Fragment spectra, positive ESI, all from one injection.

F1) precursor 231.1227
	[137.0596,100] C8H9O2+ (C3H10O3 lost)
	[109.0647,65] C7H9O+ (C4H10O4 lost)
	[173.0809,59] C8H13O4+ (C3H6O lost)
	[81.0698,52] C6H9+ (C5H10O5 lost)
	[213.1119,39] C11H17O4+ (H2O lost)
	[111.0439,26] C6H7O2+ (C5H12O3 lost)
	[155.0702,24] C8H11O3+ (C3H8O2 lost)
	[127.0752,23] C7H11O2+ (C4H8O3 lost)
	[177.0908,21] C11H13O2+ (3 H2O lost)
	[195.1015,11] C11H15O3+ (2 H2O lost)
	[79.0541,9] C6H7+ (C5H12O5 lost)
	[93.0698,9] C7H9+ (C4H10O5 lost)
	[83.0489,8] C5H7O+ (C6H12O4 lost)
	[95.0492,8] C6H7O+ (C5H12O4 lost)
	[131.0855,8] C10H11+ (CH8O5 lost)
	[55.0181,7] C3H3O+ (C8H16O4 lost)
	[91.0541,7] C7H7+ (C4H12O5 lost)
	[113.0597,7] C6H9O2+ (C5H10O3 lost)
	[149.0960,6] C10H13O+ (CH6O4 lost)
	[107.0853,5] C8H11+ (C3H8O5 lost)
	[72.0807,5]
	[86.0962,5]
	[85.0647,5] C5H9O+ (C6H10O4 lost)
	[159.0807,5] C11H11O+ (H8O4 lost)
	[85.0281,5] C4H5O2+ (C7H14O3 lost)
	[67.0542,4] C5H7+ (C6H12O5 lost)
	[105.0699,3]
	[117.0700,3]
Call: Tentative composition C11H19O5+. Retention time: 3.7 min.

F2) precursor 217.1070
	[85.0283,100] C4H5O2+ (C6H12O3 lost)
	[69.0699,38] C5H9+ (C5H8O5 lost)
	[113.0598,35] C6H9O2+ (C4H8O3 lost)
	[217.1068,33] C10H17O5+ (precursor)
	[159.0654,24] C7H11O4+ (C3H6O lost)
	[71.0491,14] C4H7O+ (C6H10O4 lost)
	[131.0340,12] C5H7O4+ (C5H10O lost)
	[199.0962,9] C10H15O4+ (H2O lost)
	[141.0545,7] C7H9O3+ (C3H8O2 lost)
	[72.0806,7]
	[103.0387,6] C4H7O3+ (C6H10O2 lost)
	[93.0697,4]
	[127.1607,4]
	[79.0849,4]
	[95.0493,4]
	[67.0544,3]
	[105.9376,3]
	[111.0448,3]
	[122.9434,3]
	[57.0337,3]
Call: Tentative composition C10H17O5+. Retention time: 3.6 min.
Structure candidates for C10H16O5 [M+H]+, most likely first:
CC1(C)OCC(C(O)C2CCC(=O)O2)O1: 10%
CC1C(=O)OC(C2COC(C)(C)O2)C1O: 4%
other: 86%

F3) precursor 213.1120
	[177.0911,100] C11H13O2+ (2 H2O lost)
	[131.0854,29] C10H11+ (CH6O4 lost)
	[159.0802,27] C11H11O+ (3 H2O lost)
	[95.0493,25] C6H7O+ (C5H10O3 lost)
	[88.0758,25]
	[195.1021,24] C11H15O3+ (H2O lost)
	[149.0965,23] C10H13O+ (CH2O2 + H2O lost)
	[213.1133,21] C11H17O4+ (precursor)
	[117.0702,21] C9H9+ (C2H8O4 lost)
	[83.0493,16] C5H7O+ (C6H10O3 lost)
	[93.0700,14] C7H9+ (C4H8O4 lost)
	[135.0807,13] C9H11O+ (C2H6O3 lost)
	[107.0857,13] C8H11+ (C3H6O4 lost)
	[79.0544,9] C6H7+ (C5H10O4 lost)
	[91.0544,7] C7H7+ (C4H10O4 lost)
	[105.0698,7] C8H9+ (C3H8O4 lost)
	[89.0603,6] C4H9O2+ (C7H8O2 lost)
	[67.0545,5] C5H7+ (C6H10O4 lost)
Call: Ion formula C11H17O4+; adduct and structure open. Retention time: 3.5 min.

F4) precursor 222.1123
	[222.1119,100] C12H16NO3+ (precursor)
	[119.0490,55] C8H7O+ (C4H9NO2 lost)
	[58.0653,52] C3H8N+ (C9H8O3 lost)
	[178.1222,44] C11H16NO+ (CO2 lost)
	[135.0442,36] C8H7O2+ (C4H9NO lost)
	[163.0385,22] C9H7O3+ (C3H9N lost)
	[118.0411,17] C8H6O+•
	[107.0490,10] C7H7O+ (C5H9NO2 lost)
	[59.0730,10]
	[60.0809,8] C3H10N+ (C9H6O3 lost)
	[193.8179,6]
	[75.9760,6]
	[56.0761,5]
Call: Ion formula C12H16NO3+; adduct and structure open. Retention time: 3.5 min.

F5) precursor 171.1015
	[57.0337,100] C3H5O+ (C6H10O2 lost)
	[107.0854,51] C8H11+ (CH2O2 + H2O lost)
	[153.0910,48] C9H13O2+ (H2O lost)
	[79.0541,47] C6H7+ (C3H8O3 lost)
	[97.0648,25] C6H9O+ (C3H6O2 lost)
	[125.0959,25] C8H13O+ (CH2O2 lost)
	[72.0443,24]
	[89.0708,23]
	[100.1121,18]
	[135.0804,11] C9H11O+ (2 H2O lost)
	[69.0698,8] C5H9+ (C4H6O3 lost)
	[55.0545,7] C4H7+ (C5H8O3 lost)
	[93.0698,7] C7H9+ (C2H6O3 lost)
	[83.0855,6] C6H11+ (C3H4O3 lost)
	[67.0543,5] C5H7+ (C4H8O3 lost)
	[81.0698,4]
	[55.0180,4]
	[171.1012,3] C9H15O3+ (precursor)
	[95.0490,3]
	[142.1461,3]
	[91.0538,3]
	[111.0439,2]
	[81.0334,2]
	[109.0649,2]
	[111.0802,2]
	[72.0808,2]
	[71.0490,2]
	[75.0438,2]
Call: Ion formula C9H15O3+; adduct and structure open. Retention time: 3.6 min.

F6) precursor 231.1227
	[177.0908,100] C11H13O2+ (3 H2O lost)
	[195.1012,44] C11H15O3+ (2 H2O lost)
	[131.0853,33] C10H11+ (CH8O5 lost)
	[95.0490,27] C6H7O+ (C5H12O4 lost)
	[159.0803,26] C11H11O+ (H8O4 lost)
	[117.0697,24] C9H9+ (C2H10O5 lost)
	[213.1116,24] C11H17O4+ (H2O lost)
	[93.0698,21] C7H9+ (C4H10O5 lost)
	[149.0961,17] C10H13O+ (CH6O4 lost)
	[107.0855,15] C8H11+ (C3H8O5 lost)
	[135.0804,11] C9H11O+ (C2H8O4 lost)
	[79.0539,9] C6H7+ (C5H12O5 lost)
	[91.0539,9] C7H7+ (C4H12O5 lost)
	[105.0697,8] C8H9+ (C3H10O5 lost)
	[86.0963,8]
	[72.0807,7]
	[111.0440,6] C6H7O2+ (C5H12O3 lost)
	[83.0491,6] C5H7O+ (C6H12O4 lost)
	[121.1009,5] C9H13+ (C2H6O5 lost)
	[136.0881,5]
	[55.0180,5] C3H3O+ (C8H16O4 lost)
	[67.0542,4] C5H7+ (C6H12O5 lost)
Call: Likely formula C11H18O5 ([M+H]+, ion C11H19O5+). Retention time: 3.5 min.

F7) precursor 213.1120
	[177.0909,100] C11H13O2+ (2 H2O lost)
	[137.0597,34] C8H9O2+ (C3H8O2 lost)
	[213.1118,33] C11H17O4+ (precursor)
	[159.0803,31] C11H11O+ (3 H2O lost)
	[195.1015,29] C11H15O3+ (H2O lost)
	[131.0856,26] C10H11+ (CH6O4 lost)
	[149.0960,25] C10H13O+ (CH2O2 + H2O lost)
	[117.0697,22] C9H9+ (C2H8O4 lost)
	[109.0649,21] C7H9O+ (C4H8O3 lost)
	[95.0491,21] C6H7O+ (C5H10O3 lost)
	[107.0854,21] C8H11+ (C3H6O4 lost)
	[81.0698,20] C6H9+ (C5H8O4 lost)
	[111.0442,14] C6H7O2+ (C5H10O2 lost)
	[79.0540,13] C6H7+ (C5H10O4 lost)
	[93.0698,13] C7H9+ (C4H8O4 lost)
	[173.0807,12] C8H13O4+ (C3H4 lost)
	[83.0491,11] C5H7O+ (C6H10O3 lost)
	[155.0702,10] C8H11O3+ (C3H6O lost)
	[127.0754,8] C7H11O2+ (C4H6O2 lost)
	[135.0802,8] C9H11O+ (C2H6O3 lost)
	[88.0756,7]
	[105.0696,7] C8H9+ (C3H8O4 lost)
	[67.0542,6] C5H7+ (C6H10O4 lost)
	[55.0180,5] C3H3O+ (C8H14O3 lost)
	[121.1012,5] C9H13+ (C2H4O4 lost)
	[85.0284,4]
	[85.0648,3]
	[167.1051,2]
Call: Ion formula C11H17O4+; adduct and structure open. Retention time: 3.6 min.

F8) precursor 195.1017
	[89.0595,100]
	[177.0905,25] C11H13O2+ (H2O lost)
	[133.0857,19]
	[159.0804,10] C11H11O+ (2 H2O lost)
	[131.0851,9] C10H11+ (CH2O2 + H2O lost)
	[79.0544,8] C6H7+ (C5H8O3 lost)
	[149.0960,8] C10H13O+ (CH2O2 lost)
	[95.0490,8] C6H7O+ (C5H8O2 lost)
	[135.0437,8] C8H7O2+ (C3H8O lost)
	[117.0695,7] C9H9+ (C2H6O3 lost)
	[107.0854,5] C8H11+ (C3H4O3 lost)
	[107.0701,5] C4H11O3+ (C7H4 lost)
	[154.1832,5]
	[91.0548,4] C7H7+ (C4H8O3 lost)
	[167.9575,4]
Call: Ion formula C11H15O3+; adduct and structure open. Retention time: 3.5 min.

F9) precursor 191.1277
	[95.0854,100] C7H11+ (C2H8O4 lost)
	[137.0959,69] C9H13O+ (3 H2O lost)
	[119.0855,30] C9H11+ (H8O4 lost)
	[109.1010,23] C8H13+ (CH6O4 lost)
	[93.0697,19] C7H9+ (C2H10O4 lost)
	[155.1066,19] C9H15O2+ (2 H2O lost)
	[67.0542,17] C5H7+ (C4H12O4 lost)
	[69.0335,14] C4H5O+ (C5H14O3 lost)
	[71.0490,11] C4H7O+ (C5H12O3 lost)
	[91.0541,11] C7H7+ (C2H12O4 lost)
	[55.0544,7] C4H7+ (C5H12O4 lost)
	[85.0283,6] C4H5O2+ (C5H14O2 lost)
	[113.0595,6] C6H9O2+ (C3H10O2 lost)
	[81.0698,4] C6H9+ (C3H10O4 lost)
	[69.0697,4]
	[99.0436,4]
	[68.0349,3]
	[63.0309,3]
Call: Likely formula C9H18O4 ([M+H]+, ion C9H19O4+). Retention time: 3.5 min.

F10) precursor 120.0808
	[120.0808,100] C8H10N+ (precursor)
	[103.0541,38] C8H7+ (NH3 lost)
	[74.0597,5]
	[93.0699,5] C7H9+ (HCN lost)
Call: Ion formula C8H10N+; adduct and structure open. Retention time: 3.5 min.

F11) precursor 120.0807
	[120.0807,100] C8H10N+ (precursor)
	[103.0541,33] C8H7+ (NH3 lost)
	[93.0697,11] C7H9+ (HCN lost)
	[92.0577,5]
Call: Ion formula C8H10N+; adduct and structure open. Retention time: 3.5 min.

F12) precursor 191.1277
	[95.0854,100] C7H11+ (C2H8O4 lost)
	[137.0960,78] C9H13O+ (3 H2O lost)
	[119.0855,35] C9H11+ (H8O4 lost)
	[109.1012,31] C8H13+ (CH6O4 lost)
	[67.0542,24] C5H7+ (C4H12O4 lost)
	[93.0699,22] C7H9+ (C2H10O4 lost)
	[155.1064,19] C9H15O2+ (2 H2O lost)
	[69.0335,17] C4H5O+ (C5H14O3 lost)
	[71.0490,15] C4H7O+ (C5H12O3 lost)
	[55.0545,8] C4H7+ (C5H12O4 lost)
	[85.0285,6] C4H5O2+ (C5H14O2 lost)
	[81.0699,4] C6H9+ (C3H10O4 lost)
	[113.0598,3]
	[67.0509,3]
	[69.0701,3]
	[79.0541,3]
	[91.0685,2]
	[99.0442,2]
	[53.0388,2]
	[147.8849,1]
	[57.0337,1]
Call: Likely formula C9H18O4 ([M+H]+, ion C9H19O4+). Retention time: 3.6 min.

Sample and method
Sample origin: Mus musculus
Acquired on: Q Exactive
Genotype: wild type
Extract: 70% methanol
Material: blood serum
Study: BAAT knockout mouse metabolome
